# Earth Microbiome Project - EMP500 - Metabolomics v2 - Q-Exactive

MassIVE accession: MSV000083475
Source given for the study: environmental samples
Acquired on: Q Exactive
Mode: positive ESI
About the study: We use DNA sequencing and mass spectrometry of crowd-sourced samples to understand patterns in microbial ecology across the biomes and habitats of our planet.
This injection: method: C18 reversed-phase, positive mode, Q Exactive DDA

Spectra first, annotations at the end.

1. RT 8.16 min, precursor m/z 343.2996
81.070	50	C6H9+
95.086	100	C7H11+
107.086	50	C8H11+
109.101	89	C8H13+
113.096	66
121.101	51
123.117	44
135.117	50
325.288	52	C24H37+ loss of H2O
343.300	86	precursor
2. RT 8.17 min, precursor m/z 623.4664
81.070	14	C6H9+
95.085	17	C7H11+
107.086	10	C8H11+
109.101	18	C8H13+
121.101	12
125.096	12	C8H13O+
471.345	15
539.408	16	C35H55O4+ loss of C5H8O
605.456	14	C40H61O4+ loss of H2O
623.466	100	precursor
3. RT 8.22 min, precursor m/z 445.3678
69.070	25	C5H9+
81.070	25	C6H9+
95.086	29	C7H11+
109.101	29	C8H13+
165.091	87	C10H13O2+
175.112	29	C12H15O+
191.107	57	C12H15O2+
287.201	30	C19H27O2+
409.347	26	C29H45O+ loss of 2 H2O
427.357	100	C29H47O2+ loss of H2O

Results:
1 (343.2996): Level 3: related to the [M+H-H2O]+ ion of 24(S)-hydroxycholesterol, CC(C)C(O)CCC(C)C1CCC2C3CC=C4CC(O)CCC4(C)C3CCC12C, with -C3H6 (-42.0470 Da). (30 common, 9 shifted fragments) That gives C24H39O+. The link is tentative.
2 (623.4664): Ion formula probably C40H63O5+.
3 (445.3678): The ion is C29H49O3+. Likely class: Prenol lipids.
